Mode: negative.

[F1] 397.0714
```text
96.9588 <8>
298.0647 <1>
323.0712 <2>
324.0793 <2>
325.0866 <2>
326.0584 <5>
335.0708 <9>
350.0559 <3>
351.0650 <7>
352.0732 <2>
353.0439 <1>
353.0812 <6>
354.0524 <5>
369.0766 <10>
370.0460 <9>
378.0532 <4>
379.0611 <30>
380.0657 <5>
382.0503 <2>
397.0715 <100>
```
Ion formula C24H13O6-; adduct and structure open. Collision energy 27.5.
Peak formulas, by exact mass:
- m/z 325.0866 C22H13O3- (loss of C2O3)
- m/z 369.0766 C23H13O5- (loss of CO)
- m/z 397.0715 C24H13O6- (precursor)

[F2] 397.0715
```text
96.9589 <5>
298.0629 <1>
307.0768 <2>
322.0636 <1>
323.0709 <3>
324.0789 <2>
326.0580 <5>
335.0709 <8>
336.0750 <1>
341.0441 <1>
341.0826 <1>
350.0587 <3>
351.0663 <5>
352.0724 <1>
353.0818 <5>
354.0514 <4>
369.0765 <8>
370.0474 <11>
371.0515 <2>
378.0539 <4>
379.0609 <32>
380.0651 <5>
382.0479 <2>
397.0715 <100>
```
Ion formula C24H13O6-; adduct and structure open. Collision energy 27.5.
Peak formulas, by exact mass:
- m/z 341.0826 C22H13O4- (loss of C2O2)
- m/z 353.0818 C23H13O4- (loss of CO2)
- m/z 369.0765 C23H13O5- (loss of CO)
- m/z 397.0715 C24H13O6- (precursor)

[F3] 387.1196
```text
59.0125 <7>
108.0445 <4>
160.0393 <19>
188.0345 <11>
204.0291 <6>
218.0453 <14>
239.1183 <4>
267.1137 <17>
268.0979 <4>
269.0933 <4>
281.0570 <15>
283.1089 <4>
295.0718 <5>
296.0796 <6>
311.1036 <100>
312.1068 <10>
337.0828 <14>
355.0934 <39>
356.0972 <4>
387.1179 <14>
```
C19H19N2O7-; most likely C19H20N2O7 as [M-H]-. No structure assigned. Collision energy 27.5.
Peak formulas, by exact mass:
- m/z 188.0345 C10H6NO3-
- m/z 218.0453 C11H8NO4-
- m/z 239.1183 C15H15N2O-
- m/z 267.1137 C16H15N2O2-
- m/z 268.0979 C16H14NO3-
- m/z 269.0933 C15H13N2O3-
- m/z 281.0570 C15H9N2O4-
- m/z 283.1089 C16H15N2O3-
- m/z 295.0718 C16H11N2O4- (loss of C3H8O3)
- m/z 311.1036 C17H15N2O4- (loss of C2H4O3)
- m/z 337.0828 C18H13N2O5- (loss of CH6O2)
- m/z 355.0934 C18H15N2O6- (loss of CH4O)
- m/z 387.1179 C19H19N2O7- (precursor)

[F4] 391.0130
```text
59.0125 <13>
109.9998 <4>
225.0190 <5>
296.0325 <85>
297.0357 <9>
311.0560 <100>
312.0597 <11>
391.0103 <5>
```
C17H11O9S-; most likely C17H12O9S as [M-H]-. No structure assigned. Collision energy 27.5.
Peak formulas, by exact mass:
- m/z 311.0560 C17H11O6- (loss of SO3)
- m/z 391.0103 C17H11O9S- (precursor)

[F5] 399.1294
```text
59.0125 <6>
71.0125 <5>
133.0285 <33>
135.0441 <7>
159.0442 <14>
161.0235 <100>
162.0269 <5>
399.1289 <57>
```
C20H20FN4O2S- fits the precursor and fragments; [M-H]- of C20H21FN4O2S. Structure not assigned. Collision energy 27.5.

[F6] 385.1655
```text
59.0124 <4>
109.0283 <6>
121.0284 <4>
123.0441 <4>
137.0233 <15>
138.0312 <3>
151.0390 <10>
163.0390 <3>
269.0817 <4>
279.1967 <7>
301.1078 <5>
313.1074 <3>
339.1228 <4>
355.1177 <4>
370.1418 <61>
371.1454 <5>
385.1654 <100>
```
C22H25O6-; most likely C22H26O6 as [M-H]-. No structure assigned. Collision energy 27.5.
Peak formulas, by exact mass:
- m/z 269.0817 C16H13O4-
- m/z 301.1078 C17H17O5- (loss of C5H8O)
- m/z 370.1418 C21H22O6-•
- m/z 385.1654 C22H25O6- (precursor)

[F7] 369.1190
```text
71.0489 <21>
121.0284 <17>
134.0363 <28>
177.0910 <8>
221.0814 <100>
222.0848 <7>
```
Ion formula C17H21O9-; adduct and structure open. Collision energy 27.5.
Peak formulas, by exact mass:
- m/z 221.0814 C12H13O4-

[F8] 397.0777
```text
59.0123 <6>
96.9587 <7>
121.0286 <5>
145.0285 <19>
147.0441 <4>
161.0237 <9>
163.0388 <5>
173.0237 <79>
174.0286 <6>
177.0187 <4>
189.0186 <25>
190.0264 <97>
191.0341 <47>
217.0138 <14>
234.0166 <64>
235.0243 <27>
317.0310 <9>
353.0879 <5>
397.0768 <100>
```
C17H17O11-; most likely C17H18O11 as [M-H]-. No structure assigned. Collision energy 27.5.
Peak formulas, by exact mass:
- m/z 121.0286 C7H5O2-
- m/z 161.0237 C9H5O3-
- m/z 177.0187 C9H5O4-
- m/z 190.0264 C10H6O4-•
- m/z 234.0166 C11H6O6-•
- m/z 235.0243 C11H7O6-
- m/z 317.0310 C15H9O8- (loss of C2H8O3)
- m/z 353.0879 C16H17O9- (loss of CO2)
- m/z 397.0768 C17H17O11- (precursor)
Chance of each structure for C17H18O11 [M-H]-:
- 0.11 O=C(O)c1cc(O)c2c(O)ccc(O)c2c1OC1OC(CO)C(O)C(O)C1O (in silico)
- 0.89 not listed

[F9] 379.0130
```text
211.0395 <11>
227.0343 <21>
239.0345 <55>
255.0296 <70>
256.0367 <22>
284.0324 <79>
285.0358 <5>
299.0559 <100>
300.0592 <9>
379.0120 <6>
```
C16H11O9S-; most likely C16H12O9S as [M-H]-. No structure assigned. Class: Flavonoids. Collision energy 27.5.
Peak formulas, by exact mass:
- m/z 211.0395 C13H7O3-
- m/z 227.0343 C13H7O4-
- m/z 284.0324 C15H8O6-•
- m/z 299.0559 C16H11O6- (loss of SO3)
- m/z 379.0120 C16H11O9S- (precursor)
Chance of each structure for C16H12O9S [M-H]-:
- 0.13 COc1c(-c2ccc(O)cc2)oc2cc(OS(=O)(=O)O)cc(O)c2c1=O (in silico)
- 0.87 not listed

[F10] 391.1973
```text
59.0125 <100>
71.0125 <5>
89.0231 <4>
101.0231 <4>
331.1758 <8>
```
[M+CH3COO]- of 2-(hydroxymethyl)-6-[[(1R,4S)-2,2,4-trimethyl-3-oxabicyclo[2.2.2]octan-5-yl]oxy]oxane-3,4,5-triol (C16H28O7); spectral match. CC1(C)OC2(C)CCC1CC2OC1OC(CO)C(O)C(O)C1O The spectrum does not separate it from 2-[(2E)-4-hydroxy-3,7-dimethylocta-2,6-dienoxy]-6-(hydroxymethyl)oxane-3,4,5-triol (CC(C)=CCC(O)C(C)=CCOC1OC(CO)C(O)C(O)C1O). (Organic oxygen compounds / Organooxygen compounds). Collision energy 27.5.
Peak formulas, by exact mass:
- m/z 331.1758 C16H27O7- (loss of C2H4O2)

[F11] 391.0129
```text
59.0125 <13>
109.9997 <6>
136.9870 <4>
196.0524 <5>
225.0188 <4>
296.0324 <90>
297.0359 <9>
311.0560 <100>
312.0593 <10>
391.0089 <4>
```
C17H11O9S-; most likely C17H12O9S as [M-H]-. No structure assigned. Collision energy 27.5.
Peak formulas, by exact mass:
- m/z 311.0560 C17H11O6- (loss of SO3)
- m/z 391.0089 C17H11O9S- (precursor)

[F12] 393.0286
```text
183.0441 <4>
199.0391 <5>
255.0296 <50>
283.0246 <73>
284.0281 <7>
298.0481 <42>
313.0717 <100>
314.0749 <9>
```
C17H13O9S-; most likely C17H14O9S as [M-H]-. No structure assigned. Collision energy 27.5.
Peak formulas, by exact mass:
- m/z 298.0481 C16H10O6-•
- m/z 313.0717 C17H13O6- (loss of SO3)

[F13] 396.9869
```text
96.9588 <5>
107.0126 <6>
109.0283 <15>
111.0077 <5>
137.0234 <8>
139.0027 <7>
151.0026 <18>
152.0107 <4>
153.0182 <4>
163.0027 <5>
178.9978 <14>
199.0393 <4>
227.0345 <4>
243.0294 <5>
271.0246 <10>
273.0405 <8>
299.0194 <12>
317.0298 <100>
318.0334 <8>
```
C15H9O11S-; most likely C15H10O11S as [M-H]-. No structure assigned. Class: Flavonoids. Collision energy 27.5.
Peak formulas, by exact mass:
- m/z 199.0393 C12H7O3-
- m/z 227.0345 C13H7O4-
- m/z 243.0294 C13H7O5-
- m/z 273.0405 C14H9O6-
- m/z 317.0298 C15H9O8- (loss of SO3)
Chance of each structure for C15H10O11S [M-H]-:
- 0.14 O=c1c(O)c(-c2cc(O)c(O)c(OS(=O)(=O)O)c2)oc2cc(O)cc(O)c12
- 0.07 O=c1c(OS(=O)(=O)O)c(-c2cc(O)c(O)c(O)c2)oc2cc(O)cc(O)c12
- 0.79 not listed

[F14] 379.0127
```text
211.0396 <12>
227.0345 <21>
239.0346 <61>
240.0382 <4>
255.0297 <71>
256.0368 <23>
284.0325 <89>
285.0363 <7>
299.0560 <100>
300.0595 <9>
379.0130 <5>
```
C16H11O9S-; most likely C16H12O9S as [M-H]-. No structure assigned. Class: Flavonoids. Collision energy 27.5.
Peak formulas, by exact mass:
- m/z 211.0396 C13H7O3-
- m/z 227.0345 C13H7O4-
- m/z 284.0325 C15H8O6-•
- m/z 299.0560 C16H11O6- (loss of SO3)
- m/z 379.0130 C16H11O9S- (precursor)
Chance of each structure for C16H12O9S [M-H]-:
- 0.13 COc1c(-c2ccc(O)cc2)oc2cc(OS(=O)(=O)O)cc(O)c2c1=O (in silico)
- 0.87 not listed

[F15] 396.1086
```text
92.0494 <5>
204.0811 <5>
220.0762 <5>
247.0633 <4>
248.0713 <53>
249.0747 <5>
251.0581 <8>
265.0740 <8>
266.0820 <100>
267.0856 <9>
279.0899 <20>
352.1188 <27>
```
C21H18NO7-; most likely C21H19NO7 as [M-H]-. No structure assigned. Collision energy 27.5.
Peak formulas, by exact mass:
- m/z 220.0762 C15H10NO-
- m/z 248.0713 C16H10NO2-
- m/z 266.0820 C16H12NO3-
- m/z 279.0899 C17H13NO3-•
- m/z 352.1188 C20H18NO5- (loss of CO2)

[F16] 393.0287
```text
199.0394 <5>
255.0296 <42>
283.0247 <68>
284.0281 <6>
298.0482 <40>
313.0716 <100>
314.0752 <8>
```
C17H13O9S-; most likely C17H14O9S as [M-H]-. No structure assigned. Collision energy 27.5.
Peak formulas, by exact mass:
- m/z 199.0394 C12H7O3-
- m/z 298.0482 C16H10O6-•
- m/z 313.0716 C17H13O6- (loss of SO3)

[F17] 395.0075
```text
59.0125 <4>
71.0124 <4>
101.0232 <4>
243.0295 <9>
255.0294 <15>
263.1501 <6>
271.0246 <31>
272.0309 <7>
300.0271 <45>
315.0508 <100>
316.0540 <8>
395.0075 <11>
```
C16H11O10S-; most likely C16H12O10S as [M-H]-. No structure assigned. Class: Flavonoids. Collision energy 27.5.
Peak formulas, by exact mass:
- m/z 243.0295 C13H7O5-
- m/z 300.0271 C15H8O7-•
- m/z 315.0508 C16H11O7- (loss of SO3)
- m/z 395.0075 C16H11O10S- (precursor)
Chance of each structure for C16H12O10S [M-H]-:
- 0.07 Persicarin, COc1cc(-c2oc3cc(O)cc(O)c3c(=O)c2OS(=O)(=O)O)ccc1O
- 0.07 COc1c(-c2ccc(O)c(OS(=O)(=O)O)c2)oc2cc(O)cc(O)c2c1=O (in silico)
- 0.05 Tamarixetin 3-O-sulfate, COc1ccc(-c2oc3cc(O)cc(O)c3c(=O)c2OS(=O)(=O)O)cc1O
- 0.81 not listed

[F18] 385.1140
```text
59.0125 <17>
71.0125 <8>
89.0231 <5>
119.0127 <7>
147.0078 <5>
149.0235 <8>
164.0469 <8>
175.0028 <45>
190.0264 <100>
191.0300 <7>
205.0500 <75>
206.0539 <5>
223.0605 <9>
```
C17H21O10-; most likely C17H22O10 as [M-H]-. No structure assigned. Class: Cinnamic acids and derivatives. Collision energy 27.5.
Peak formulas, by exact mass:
- m/z 190.0264 C10H6O4-•
- m/z 205.0500 C11H9O4-
- m/z 223.0605 C11H11O5-
Chance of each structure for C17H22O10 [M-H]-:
- 0.22 Sinapoylhexoside, COc1cc(C=CC(=O)OC2OC(CO)C(O)C(O)C2O)cc(OC)c1O
- 0.12 COc1cc(C=CC(=O)OC2C(O)OC(CO)C(O)C2O)cc(OC)c1O (in silico)
- 0.04 COc1cc(C=CC(=O)OC2C(O)C(O)OC(CO)C2O)cc(OC)c1O
- 0.03 COc1cc(C=CC(=O)OCC2OC(O)C(O)C(O)C2O)cc(OC)c1O
- 0.59 not listed

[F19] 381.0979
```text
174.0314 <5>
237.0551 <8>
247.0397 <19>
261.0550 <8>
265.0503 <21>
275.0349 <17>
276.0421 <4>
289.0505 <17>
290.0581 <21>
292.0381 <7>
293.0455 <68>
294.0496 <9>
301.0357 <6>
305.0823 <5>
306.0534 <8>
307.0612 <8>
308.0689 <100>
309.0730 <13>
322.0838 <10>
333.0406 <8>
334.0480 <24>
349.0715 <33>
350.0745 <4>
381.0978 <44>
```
C21H17O7-; most likely C21H18O7 as [M-H]-. No structure assigned. Collision energy 27.5.
Peak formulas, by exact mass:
- m/z 237.0551 C15H9O3-
- m/z 265.0503 C16H9O4-
- m/z 290.0581 C18H10O4-•
- m/z 293.0455 C17H9O5- (loss of C4H8O2)
- m/z 301.0357 C15H9O7- (loss of C6H8)
- m/z 305.0823 C19H13O4- (loss of C2H4O3)
- m/z 307.0612 C18H11O5- (loss of C3H6O2)
- m/z 308.0689 C18H12O5-•
- m/z 334.0480 C19H10O6-•
- m/z 349.0715 C20H13O6- (loss of CH4O)
- m/z 381.0978 C21H17O7- (precursor)
Chance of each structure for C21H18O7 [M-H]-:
- 0.43 COC(=O)CC(C1=C(O)C(=O)c2ccccc2C1=O)c1ccc(OC)c(O)c1
- 0.20 COC(=O)CC(C1=C(O)C(=O)c2ccccc2C1=O)c1ccc(O)c(OC)c1
- 0.37 not listed

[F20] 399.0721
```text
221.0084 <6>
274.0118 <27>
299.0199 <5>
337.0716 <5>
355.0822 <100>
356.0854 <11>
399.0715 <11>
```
C20H15O9-; most likely C20H16O9 as [M-H]-. No structure assigned. Collision energy 27.5.
Peak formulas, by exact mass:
- m/z 337.0716 C19H13O6- (loss of CH2O3)
- m/z 355.0822 C19H15O7- (loss of CO2)
- m/z 399.0715 C20H15O9- (precursor)

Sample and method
Source given for the study: Carya illinoinensis
Mass spectrometer: Q Exactive
Data set: Reference metabolome of Carya illinoinensis, several tissues, redundant spectra removed
